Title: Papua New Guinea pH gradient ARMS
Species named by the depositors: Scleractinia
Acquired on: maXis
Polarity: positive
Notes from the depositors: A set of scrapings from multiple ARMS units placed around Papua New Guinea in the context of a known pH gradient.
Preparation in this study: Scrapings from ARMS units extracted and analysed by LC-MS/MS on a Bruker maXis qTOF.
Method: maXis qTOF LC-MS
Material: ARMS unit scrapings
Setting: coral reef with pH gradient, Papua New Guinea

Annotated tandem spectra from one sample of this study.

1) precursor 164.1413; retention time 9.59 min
- 164.1427 [6069] <C11H18N+ precursor>
- 150.1237 [2362]
- 149.1180 [2450]
- 148.1120 [1037] <C10H14N+ (loss of CH4)>
- 136.1062 [1214]
- 135.9144 [530]
- 135.1049 [9999]
- 134.0948 [3510] <C9H12N+ (loss of C2H6)>
- 122.0881 [1037]
- 121.0885 [2207]
- 120.0800 [2141] <C8H10N+ (loss of C3H8)>
What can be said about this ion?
Likely formula C11H17N ([M+H]+, ion C11H18N+). Confidence 0.97.

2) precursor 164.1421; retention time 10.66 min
- 164.1395 [2727]
- 149.1180 [1791]
- 148.1077 [2209]
- 146.0741 [979]
- 136.1114 [811] <C9H14N+ (loss of C2H4)>
- 135.1034 [9999]
- 134.0952 [5439] <C9H12N+ (loss of C2H6)>
- 121.0898 [923]
- 120.0797 [2098] <C8H10N+ (loss of C3H8)>
- 119.0744 [727]
- 118.0637 [1189]
- 107.0753 [783]
- 105.0443 [713]
- 89.0692 [713]
What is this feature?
Likely formula C11H17N ([M+H]+, ion C11H18N+). Confidence 0.96.

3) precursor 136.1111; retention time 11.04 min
- 136.1111 [3008] <C9H14N+ precursor>
- 134.0952 [1605]
- 122.0884 [823]
- 121.0871 [9999]
- 120.0792 [4262] <C8H10N+ (loss of CH4)>
- 119.0694 [440]
- 118.0650 [782]
- 107.0721 [668]
- 106.0642 [2868] <C7H8N+ (loss of C2H6)>
- 105.0559 [489]
- 104.0490 [505]
- 103.0523 [570]
- 94.0619 [758]
- 92.0513 [440]
What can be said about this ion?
Ion formula C9H14N+; adduct and structure open. Confidence 1.00.

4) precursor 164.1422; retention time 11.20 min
- 164.1422 [3230] <C11H18N+ precursor>
- 150.1196 [1059]
- 149.1201 [4392]
- 148.1119 [1863] <C10H14N+ (loss of CH4)>
- 136.1052 [991]
- 135.1039 [9999]
- 134.0962 [6972] <C9H12N+ (loss of C2H6)>
- 130.0669 [1145]
- 120.1105 [1025]
- 120.0809 [2102] <C8H10N+ (loss of C3H8)>
- 119.0702 [871]
- 116.0557 [991]
- 115.0567 [1042]
- 107.0734 [1025]
What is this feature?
Likely formula C11H17N ([M+H]+, ion C11H18N+). Class: Pyridines and derivatives. Confidence 0.97.

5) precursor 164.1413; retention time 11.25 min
- 164.1422 [2247] <C11H18N+ precursor>
- 150.1258 [993]
- 149.1211 [2751]
- 148.1104 [1986] <C10H14N+ (loss of CH4)>
- 146.0802 [1011]
- 136.1122 [1289] <C9H14N+ (loss of C2H4)>
- 135.1026 [8568]
- 134.0952 [9999] <C9H12N+ (loss of C2H6)>
- 122.0966 [1063] <C8H12N+ (loss of C3H6)>
- 121.0856 [1811]
- 120.0800 [2510] <C8H10N+ (loss of C3H8)>
- 119.0765 [889]
- 106.0665 [975] <C7H8N+ (loss of C4H10)>
- 56.0373 [906]
Annotation?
Likely formula C11H17N ([M+H]+, ion C11H18N+). Confidence 0.90.

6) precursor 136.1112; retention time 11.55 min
- 136.1124 [2822] <C9H14N+ precursor>
- 134.0946 [2822]
- 122.0901 [1324]
- 122.0487 [472]
- 121.0882 [9999]
- 120.0803 [6948] <C8H10N+ (loss of CH4)>
- 119.0725 [633]
- 118.0637 [1290]
- 107.0694 [1324]
- 106.0642 [2903] <C7H8N+ (loss of C2H6)>
- 105.0588 [795]
- 104.0466 [714]
- 103.0572 [484]
- 91.0576 [1141]
Best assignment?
Ion formula C9H14N+; adduct and structure open. Confidence 1.00.
